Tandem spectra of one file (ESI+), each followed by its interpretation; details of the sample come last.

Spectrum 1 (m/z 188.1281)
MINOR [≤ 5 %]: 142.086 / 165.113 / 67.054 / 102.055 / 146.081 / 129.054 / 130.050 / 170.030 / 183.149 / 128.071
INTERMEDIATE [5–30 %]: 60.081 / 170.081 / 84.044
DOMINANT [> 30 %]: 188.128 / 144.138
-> Ion formula C9H18NO3+; adduct and structure open. RT 2.0 min.
Peak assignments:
- 60.081: C3H10N+
- 67.054: C5H7+
- 84.044: C4H6NO+
- 102.055: C4H8NO2+ loss of C5H10O
- 129.054: C6H9O3+ loss of C3H9N
- 130.050: C5H8NO3+ loss of C4H10
- 142.086: C7H12NO2+ loss of C2H6O
- 144.138: C8H18NO+ loss of CO2
- 146.081: C6H12NO3+ loss of C3H6
- 188.128: C9H18NO3+ precursor

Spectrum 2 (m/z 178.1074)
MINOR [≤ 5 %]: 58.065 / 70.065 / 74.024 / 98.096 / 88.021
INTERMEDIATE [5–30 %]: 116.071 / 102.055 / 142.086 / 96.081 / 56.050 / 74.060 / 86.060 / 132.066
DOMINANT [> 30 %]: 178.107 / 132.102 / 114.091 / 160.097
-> Ion C7H16NO4+, likely [M+H]+ of C7H15NO4; structure open. Class: Carboxylic acids and derivatives. RT 2.0 min.
Peak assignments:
- 56.050: C3H6N+
- 58.065: C3H8N+
- 70.065: C4H8N+
- 74.024: C2H4NO2+
- 74.060: C3H8NO+
- 86.060: C4H8NO+ loss of C3H8O3
- 96.081: C6H10N+ loss of CH6O4
- 102.055: C4H8NO2+ loss of C3H8O2
- 114.091: C6H12NO+ loss of CH2O2 + H2O
- 116.071: C5H10NO2+ loss of C2H6O2
- 132.066: C5H10NO3+ loss of C2H6O
- 132.102: C6H14NO2+ loss of CH2O2
- 142.086: C7H12NO2+ loss of 2 H2O
- 160.097: C7H14NO3+ loss of H2O
- 178.107: C7H16NO4+ precursor
Structure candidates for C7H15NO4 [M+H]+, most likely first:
- CC(O)CNC(C(=O)O)C(C)O, p=0.07
- CC(CO)NC(C(=O)O)C(C)O, p=0.07
- something else, p=0.86

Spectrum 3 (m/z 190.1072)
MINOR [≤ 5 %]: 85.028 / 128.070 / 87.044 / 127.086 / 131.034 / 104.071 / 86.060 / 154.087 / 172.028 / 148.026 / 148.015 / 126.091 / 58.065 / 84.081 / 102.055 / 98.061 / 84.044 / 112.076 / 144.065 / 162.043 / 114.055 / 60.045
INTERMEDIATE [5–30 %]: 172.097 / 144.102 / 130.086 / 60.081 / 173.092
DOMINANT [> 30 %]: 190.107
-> Ion formula C8H16NO4+; adduct and structure open. May be an in-source fragment. RT 2.0 min.
Peak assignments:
- 58.065: C3H8N+
- 60.045: C2H6NO+
- 60.081: C3H10N+
- 84.044: C4H6NO+
- 84.081: C5H10N+
- 85.028: C4H5O2+
- 86.060: C4H8NO+
- 87.044: C4H7O2+
- 98.061: C5H8NO+ loss of C3H8O3
- 102.055: C4H8NO2+ loss of C4H8O2
- 104.071: C4H10NO2+ loss of C4H6O2
- 112.076: C6H10NO+ loss of C2H6O3
- 114.055: C5H8NO2+ loss of C3H8O2
- 126.091: C7H12NO+ loss of CH2O2 + H2O
- 128.070: C6H10NO2+ loss of C2H6O2
- 130.086: C6H12NO2+ loss of C2H4O2
- 131.034: C5H7O4+ loss of C3H9N
- 144.065: C6H10NO3+ loss of C2H6O
- 144.102: C7H14NO2+ loss of CH2O2
- 154.087: C8H12NO2+ loss of 2 H2O
- 172.097: C8H14NO3+ loss of H2O
- 190.107: C8H16NO4+ precursor

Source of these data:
Sample origin: Homo sapiens
Preparation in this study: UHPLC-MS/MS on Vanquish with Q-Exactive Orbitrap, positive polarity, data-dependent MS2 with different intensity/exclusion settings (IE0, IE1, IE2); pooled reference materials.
Material: meconium
Method: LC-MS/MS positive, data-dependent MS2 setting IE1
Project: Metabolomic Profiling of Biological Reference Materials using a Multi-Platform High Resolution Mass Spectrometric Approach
Keywords: Metabolomics, Biofluid
